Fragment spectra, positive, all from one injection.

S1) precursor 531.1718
strong (>30%): 207.0656 [C11H11O4+]
medium (5-30%): 208.0698 175.0403 147.0437 [C9H7O2+]
weak (<5%): 351.1125 225.0759 176.0416 127.0386 [C6H7O3+]
What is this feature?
The ion is C23H31O14+. Class: Cinnamic acids and derivatives. Elutes at 253 s.

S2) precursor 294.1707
strong (>30%): 235.0970 [C13H15O4+] 191.0703 [C11H11O3+]
medium (5-30%): 236.1023 192.0747 163.0745 148.0501
weak (<5%): 237.1026 175.0372 164.0796 147.0438
What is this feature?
C16H24NO4+; most likely C16H24NO4 as [M]+. No structure assigned. Class: Cinnamic acids and derivatives. Elutes at 221 s.
Possible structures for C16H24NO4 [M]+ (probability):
- 0.48 COc1ccc(C=CC(=O)OCC[N+](C)(C)C)cc1OC
- 0.52 none of these

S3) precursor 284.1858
strong (>30%): 225.1124 [C12H17O4+] 152.0835 [C9H12O2+•] 137.0598 [C8H9O2+] 135.0821
medium (5-30%): 226.1150 179.1068 [C11H15O2+] 153.0889 138.0631 136.0840 107.0844
Which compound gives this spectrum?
The ion is C15H26NO4+. Elutes at 217 s.

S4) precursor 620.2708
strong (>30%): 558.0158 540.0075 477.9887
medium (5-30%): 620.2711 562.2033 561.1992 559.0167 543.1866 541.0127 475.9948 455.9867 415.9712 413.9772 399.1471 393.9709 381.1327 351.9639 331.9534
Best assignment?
Unassigned. Elutes at 212 s.

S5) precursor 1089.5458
strong (>30%): 432.3211 431.3164 [C27H43O4+] 287.1993
medium (5-30%): 1089.5487 [precursor] 928.5011 927.4917 781.4408 636.3834 635.3790 [C35H55O10+] 413.3050 [C27H41O3+] 288.2053 269.1895 [C19H25O+] 239.0924 [C12H15O5+] 205.0730 167.1067 [C10H15O2+] 147.0655 [C6H11O4+] 129.0551 [C6H9O3+] 85.0298
What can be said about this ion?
The ion is C53H85O23+. Class: Steroids and steroid derivatives. Elutes at 285 s.

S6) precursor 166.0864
strong (>30%): 120.0809 [C8H10N+ phenylalanine immonium] 103.0549 [C8H7+]
medium (5-30%): 121.0842 105.0454 104.0596 93.0711 91.0547 [C7H7+ benzyl/tropylium]
weak (<5%): 119.0714 118.0618 107.0496 [C7H7O+] 95.0486 [C6H7O+] 79.0545 [C6H7+ (*c1ccccc1)] 77.0398
Best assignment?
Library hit: Phenylalanine; C9H11NO2; [M+H]+; OC(=O)C(N)Cc1ccccc1. Compound class: Carboxylic acids and derivatives. Elutes at 30 s.

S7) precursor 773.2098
strong (>30%): 449.1075 [C21H21O11+] 287.0552 [C15H11O6+]
medium (5-30%): 611.1657 450.1110 288.0560
weak (<5%): 85.0291
Annotation?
The ion is C33H41O21+. Class: Flavonoids. Elutes at 173 s.

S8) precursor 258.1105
strong (>30%): 184.0733 [C5H15NO4P+ phosphocholine head group] 124.9998 [C2H6O4P+] 104.1071 [C5H14NO+ choline]
medium (5-30%): 258.1099 [precursor] 166.0622 [C5H13NO3P+ (*P(=O)([O-])OCC[N+](C)(C)C)] 98.9842 [H4O4P+] 86.0969 [C5H12N+]
weak (<5%): 185.0784 143.0111 126.0038 118.0867
Which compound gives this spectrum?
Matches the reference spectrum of Glycero-3-phosphocholine. Formula C8H20NO6P, ion [M+H]+, structure P(=O)([O-])(OCC[N+](C)(C)C)OCC(O)CO. Belongs to Glycerophospholipids. Elutes at 16 s.

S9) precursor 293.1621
strong (>30%): 147.0441 [C9H7O2+]
medium (5-30%): 237.0735 207.0672 193.0492 175.0378 [C8H5N3O2+•] 161.0237 [C9H5O3+] 148.0482 119.0476 [C6H5N3+•]
weak (<5%): 293.1630 [precursor]
What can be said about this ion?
C14H21N4O3+; most likely C14H20N4O3 as [M+H]+. No structure assigned. Class: Cinnamic acids and derivatives. Elutes at 84 s.
Possible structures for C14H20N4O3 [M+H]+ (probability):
- 0.24 N=C(N)NCC(O)CCNC(=O)C=Cc1ccc(O)cc1
- 0.04 NC(N)=NCCC(O)CNC(=O)C=Cc1ccc(O)cc1
- 0.72 none of these

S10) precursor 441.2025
strong (>30%): 177.0551 [C10H9O3+ feruloyl acylium] 145.0286 [C9H5O2+]
medium (5-30%): 265.1538 178.0579
weak (<5%): 248.1289 [C14H18NO3+ (*CCCCNC(=O)C=Cc1ccc(O)c(OC)c1)] 149.0596 [C9H9O2+ (*C=Cc1ccc(O)c(OC)c1)] 146.0342 117.0342 [C8H5O+]
Identity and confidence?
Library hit: Diferuloyl putrescine; C24H28N2O6; [M+H]+; c1c(C=CC(=O)NCCCCNC(=O)C=Cc2ccc(O)c(OC)c2)ccc(O)c1OC. Belongs to Benzenoids > Phenols. Elutes at 267 s.

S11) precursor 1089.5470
strong (>30%): 432.3204 431.3165 [C27H43O4+] 287.2011 [C19H27O2+]
medium (5-30%): 1089.5476 [precursor] 928.4984 927.4951 [C47H75O18+] 781.4388 [C41H65O14+] 636.3822 635.3793 [C35H55O10+] 413.3050 [C27H41O3+] 299.2384 [C21H31O+] 288.2042 269.1904 [C19H25O+] 205.0707 [C8H13O6+] 167.1074 [C10H15O2+] 147.0653 [C6H11O4+] 129.0549 [C6H9O3+] 85.0289 [C4H5O2+]
Identity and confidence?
The ion is C53H85O23+. Class: Steroids and steroid derivatives. Elutes at 283 s.

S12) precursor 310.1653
strong (>30%): 251.0912 [C13H15O5+ (*CCOC(=O)C=Cc1cc(OC)c(O)c(OC)c1)]
medium (5-30%): 207.0651 [C11H11O4+ (*C(=O)C=Cc1cc(OC)c(O)c(OC)c1)] 175.0386 147.0434 [C9H7O2+ coumaroyl acylium] 91.0540
weak (<5%): 252.0968 208.0724 164.0457 130.9972
What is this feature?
[M]+, C16H24NO5, COc1cc(C=CC(=O)OCC[N+](C)(C)C)cc(OC)c1O, Sinapine [level 2]. (Phenylpropanoids and polyketides / Cinnamic acids and derivatives). Elutes at 220 s.

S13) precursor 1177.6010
strong (>30%): 1177.5988 [precursor] 415.3211 [C27H43O3+] 397.3105 [C27H41O2+] 293.1233 [C12H21O8+] 271.2058 [C19H27O+] 257.1018 [C12H17O6+] 253.1953 [C19H25+] 239.0915 [C12H15O5+] 167.1068 [C10H15O2+] 147.0654 [C6H11O4+] 129.0546 [C6H9O3+]
medium (5-30%): 1015.5483 [C51H83O20+] 577.3750 416.3246 309.1181 [C12H21O9+] 275.1122 [C12H19O7+] 254.1985 85.0290 [C4H5O2+]
What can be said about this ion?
The ion is C57H93O25+. Class: Steroids and steroid derivatives. Elutes at 279 s.
Possible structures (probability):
- 0.30 CC1=C(CCC(C)COC2OC(CO)C(O)C(O)C2O)OC2CC3C4CC=C5CC(OC6OC(CO)C(OC7OC(C)C(OC8OC(C)C(O)C(O)C8O)C(O)C7O)C(O)C6OC6OC(C)C(O)C(O)C6O)CCC5(C)C4CCC3(C)C12 as [M+H]+
- 0.16 CC1CCC2(OC1)OC1CC3C4CC=C5CC(OC6OC(CO)C(OC7OC(C)C(OC8OC(C)C(O)C(O)C8OC8OC(CO)C(O)C(O)C8O)C(O)C7O)C(O)C6OC6OC(C)C(O)C(O)C6O)CCC5(C)C4CCC3(C)C1C2C as [M+H]+
- 0.05 Dichotomin, CC(CCC1(O)OC2CC3C4CC=C5CC(OC6OC(CO)C(OC7OC(C)C(OC8OC(C)C(O)C(O)C8O)C(O)C7O)C(O)C6OC6OC(C)C(O)C(O)C6O)CCC5(C)C4CCC3(C)C2C1C)COC1OC(CO)C(O)C(O)C1O as [M+H-H2O]+
- 0.49 none of these

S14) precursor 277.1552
strong (>30%): 218.0818 [C12H12NO3+] 190.0864 [C11H12NO2+] 146.0597 [C9H8NO+] 132.0440 [C8H6NO+]
medium (5-30%): 277.1538 [precursor] 219.0867 191.0891 147.0635 133.0473
weak (<5%): 128.0499 [C9H6N+] 87.0449
What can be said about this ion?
Best ion formula, uncertain: C15H21N2O3+. Elutes at 80 s.
Possible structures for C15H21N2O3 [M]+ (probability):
- 0.13 C[N+](C)(C)CCOC(=O)CC1C(=O)Nc2ccccc21 (in silico)
- 0.87 none of these

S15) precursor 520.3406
strong (>30%): 184.0735 [C5H15NO4P+]
medium (5-30%): 520.3401 [precursor] 185.0767 124.9998 [C2H6O4P+] 104.1072 [C5H14NO+]
weak (<5%): 502.3310 [C26H49NO6P+] 337.2747 [C21H37O3+] 258.1113 86.0974 [C5H12N+]
Best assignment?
Lipid: LPC 18:2 (C26H50NO7P, [M+H]+). Elutes at 411 s.

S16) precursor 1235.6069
strong (>30%): 1235.6102 [precursor] 415.3233 397.3122 [C27H41O2+] 271.2065 [C19H27O+] 253.1953 [C19H25+] 205.0703 [C8H13O6+] 147.0647 [C6H11O4+] 129.0547 [C6H9O3+]
medium (5-30%): 1073.5573 416.3247 351.1269 293.1243 [C12H21O8+] 283.2430 [C21H31+] 275.1125 [C12H19O7+] 257.1006 254.1987 239.0919 [C12H15O5+] 145.0495 [C6H9O4+]
Identity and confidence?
The ion is C59H95O27+. Class: Steroids and steroid derivatives. Elutes at 275 s.
Possible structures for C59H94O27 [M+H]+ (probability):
- 0.30 CC(=O)OCC1OC(OC2CCC3(C)C(=CCC4C3CCC3(C)C4CC4OC(CCC(C)COC5OC(CO)C(O)C(O)C5O)=C(C)C43)C2)C(OC2OC(C)C(O)C(O)C2O)C(OC2OC(C)C(OC3OC(CO)C(O)C(O)C3O)C(O)C2O)C1O
- 0.70 none of these

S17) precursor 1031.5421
strong (>30%): 1031.5415 [precursor] 870.4933 869.4890 [C45H73O16+] 415.3212 [C27H43O3+] 271.2057 [C19H27O+] 253.1956 [C19H25+] 147.0653 [C6H11O4+] 129.0546 [C6H9O3+]
medium (5-30%): 725.3748 [C37H57O14+] 397.3111 [C27H41O2+] 309.1179 [C12H21O9+] 293.1238 [C12H21O8+] 272.2100 254.1991 167.1067 [C10H15O2+] 145.0491 [C6H9O4+] 115.0757 [C6H11O2+] 85.0290 [C4H5O2+]
What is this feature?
The ion is C51H83O21+. Class: Steroids and steroid derivatives. Elutes at 278 s.

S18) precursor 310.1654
strong (>30%): 251.0918 [C13H15O5+ (*CCOC(=O)C=Cc1cc(OC)c(O)c(OC)c1)] 175.0392
medium (5-30%): 252.0950 207.0654 [C11H11O4+ (*C(=O)C=Cc1cc(OC)c(O)c(OC)c1)] 147.0443 [C9H7O2+ coumaroyl acylium] 119.0493 [C8H7O+]
weak (<5%): 236.0681 208.0686 179.0705 [C10H11O3+ (*C=Cc1cc(OC)c(O)c(OC)c1)] 176.0428 164.0470
What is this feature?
[M]+ of Sinapine (C16H24NO5); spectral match. COc1cc(C=CC(=O)OCC[N+](C)(C)C)cc(OC)c1O. Class: Phenylpropanoids and polyketides / Cinnamic acids and derivatives. Elutes at 186 s.

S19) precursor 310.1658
strong (>30%): 251.0919 [C13H15O5+ (*CCOC(=O)C=Cc1cc(OC)c(O)c(OC)c1)]
medium (5-30%): 252.0954 207.0655 [C11H11O4+ (*C(=O)C=Cc1cc(OC)c(O)c(OC)c1)] 175.0393 147.0440 [C9H7O2+ coumaroyl acylium]
weak (<5%): 236.0681 208.0696 176.0433 119.0489 [C8H7O+]
What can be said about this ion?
[M]+, C16H24NO5, COc1cc(C=CC(=O)OCC[N+](C)(C)C)cc(OC)c1O, Sinapine [level 2]. Compound class: Phenylpropanoids and polyketides / Cinnamic acids and derivatives. Elutes at 182 s.

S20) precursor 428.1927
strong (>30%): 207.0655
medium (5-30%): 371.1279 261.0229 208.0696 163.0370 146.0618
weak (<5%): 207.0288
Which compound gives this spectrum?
No annotation. Elutes at 36 s.

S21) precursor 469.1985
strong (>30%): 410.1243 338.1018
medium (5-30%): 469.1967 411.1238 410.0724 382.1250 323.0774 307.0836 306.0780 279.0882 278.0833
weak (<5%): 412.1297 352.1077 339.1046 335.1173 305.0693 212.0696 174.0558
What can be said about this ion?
Not annotated. Elutes at 238 s.

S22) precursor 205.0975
strong (>30%): 146.0605 [C9H8NO+] 144.0800 [C10H10N+] 143.0725 [C10H9N+•] 118.0651 [C8H8N+ (*c1c[nH]c2ccccc12)]
medium (5-30%): 188.0707 [C11H10NO2+] 170.0593 [C11H8NO+] 159.0917 [C10H11N2+ tryptophan immonium] 147.0632 145.0863 142.0653 [C10H8N+] 132.0811 [C9H10N+ (*Cc1c[nH]c2ccccc12)] 130.0648 [C9H8N+ indolylmethyl (quinolinium)] 119.0691 117.0603 115.0543 [C9H7+]
weak (<5%): 160.0764 155.0592 91.0554
Which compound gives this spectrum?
Level 2: Tryptophan | C11H12N2O2 | [M+H]+ | NC(Cc1c[nH]c2ccccc12)C(=O)O A positional isomer or stereoisomer could give the same spectrum. Compound class: Organoheterocyclic compounds / Indoles and derivatives. Elutes at 53 s.

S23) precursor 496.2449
strong (>30%): 496.2451 [precursor] 408.1447 [C23H22NO6+]
medium (5-30%): 479.2227 478.2337 [C27H32N3O5+] 425.1687 409.1478 407.1613 [C23H23N2O5+] 352.0891 351.0877 [C20H15O6+] 350.1013 [C20H16NO5+] 325.1085 [C19H17O5+] 175.0392 [C10H7O3+] 149.0603 [C9H9O2+]
weak (<5%): 410.1520 323.0903 268.0724 [C14H10N3O3+] 232.0953 147.0426
What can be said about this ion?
C27H34N3O6+; most likely C27H33N3O6 as [M+H]+. No structure assigned. Elutes at 227 s.
Possible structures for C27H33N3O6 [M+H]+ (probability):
- 0.07 COc1ccc2cc1Oc1cc(cc(OC)c1O)C=CC(=O)NCCCCNCCCNC(=O)C=C2
- 0.05 COc1cc2ccc1Oc1cc(cc(OC)c1O)C=CC(=O)NCCCCNCCCNC(=O)C=C2 (in silico)
- 0.04 COc1c2ccc(c1OC)Oc1cc(ccc1O)C=CC(=O)NCCCNCCCCNC(=O)C=C2
- 0.84 none of these

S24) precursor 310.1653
strong (>30%): 251.0916 [C13H15O5+ (*CCOC(=O)C=Cc1cc(OC)c(O)c(OC)c1)]
medium (5-30%): 252.0953 207.0655 [C11H11O4+ (*C(=O)C=Cc1cc(OC)c(O)c(OC)c1)] 175.0393 147.0442 [C9H7O2+ coumaroyl acylium]
weak (<5%): 236.0679 208.0694 176.0423 164.0465 119.0493 [C8H7O+]
Which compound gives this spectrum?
[M]+ of Sinapine (C16H24NO5); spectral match. COc1cc(C=CC(=O)OCC[N+](C)(C)C)cc(OC)c1O. Compound class: Phenylpropanoids and polyketides / Cinnamic acids and derivatives. Elutes at 183 s.

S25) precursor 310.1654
strong (>30%): 251.0917 [C13H15O5+ (*CCOC(=O)C=Cc1cc(OC)c(O)c(OC)c1)]
medium (5-30%): 252.0932 207.0660 [C11H11O4+ (*C(=O)C=Cc1cc(OC)c(O)c(OC)c1)] 175.0387 147.0431
weak (<5%): 236.0720 235.0616 208.0732
What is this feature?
Level 2: Sinapine | C16H24NO5 | [M]+ | c1(O)c(OC)cc(C=CC(=O)OCC[N+](C)(C)C)cc1OC Isomers are not excluded. Compound class: Cinnamic acids and derivatives. Elutes at 218 s.

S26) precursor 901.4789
strong (>30%): 739.4285 [C39H63O13+] 432.3207 431.3169 [C27H43O4+] 287.2006 [C19H27O2+]
medium (5-30%): 901.4819 [precursor] 740.4299 595.3079 594.3744 593.3702 [C33H53O9+] 413.3065 [C27H41O3+] 299.2398 288.2008 269.1905 [C19H25O+] 167.1068 [C10H15O2+] 147.0658 [C6H11O4+] 145.0487 129.0526 85.0289 [C4H5O2+]
Identity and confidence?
The ion is C45H73O18+. Class: Steroids and steroid derivatives. Elutes at 269 s.

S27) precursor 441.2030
strong (>30%): 177.0548 [C10H9O3+ feruloyl acylium] 145.0280 [C9H5O2+]
medium (5-30%): 265.1549 [C14H21N2O3+ (*NCCCCNC(=O)C=Cc1ccc(O)c(OC)c1)] 178.0584 146.0327
weak (<5%): 266.1608 248.1274 149.0592 [C9H9O2+ (*C=Cc1ccc(O)c(OC)c1)] 117.0337 [C8H5O+]
Which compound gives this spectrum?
C24H28N2O6, seen as [M+H]+. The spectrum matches Diferuloyl putrescine, O=C(C=Cc1ccc(O)c(OC)c1)NCCCCNC(=O)C=Cc1ccc(O)c(OC)c1 (MSI level 2). Class: Phenols. Elutes at 268 s.

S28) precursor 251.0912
strong (>30%): 251.0911 [precursor] 207.0656 [C11H11O4+] 175.0394 [C10H7O3+] 147.0441 [C9H7O2+] 119.0492 [C8H7O+]
medium (5-30%): 236.0668 191.0351 179.0709 [C10H11O3+] 176.0448 164.0467 163.0407 157.0387 149.0240 [C8H5O3+] 132.0206 91.0553
weak (<5%): 208.0378 192.0397 134.0365
Best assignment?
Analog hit: Sinapic acid | COc1cc(C=CC(=O)O)cc(OC)c1O | [M+H]+ | delta +26.0157 | +C2H2. Formula C13H14O5, [M+H]+. Probably C2H2 more (two carbons and a double bond); the site is not known. Treat the relationship as a lead only. Possibly an in-source product of S24. Elutes at 184 s.

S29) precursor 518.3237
strong (>30%): 184.0733 [C5H15NO4P+]
medium (5-30%): 518.3235 [precursor] 500.3133 [C26H47NO6P+] 124.9992 [C2H6O4P+] 104.1079 [C5H14NO+]
weak (<5%): 336.2650 335.2614 258.1125 185.0760 86.0979
Which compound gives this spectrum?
lysophosphatidylcholine; LPC 18:3; C26H48NO7P; [M+H]+. Double-bond position and branching are not determined. Elutes at 389 s.

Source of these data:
Source given for the study: food metagenome
MS platform: maXis
Material: Grain_mixtures_zoo_foods_other_plant
Method: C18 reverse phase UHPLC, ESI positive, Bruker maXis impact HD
Extract: ethanol-water (19:1)
Food category: food_source_complex
Setting: solid material, frozen
Dataset: GFOP - Food - Beverage - Data set 1
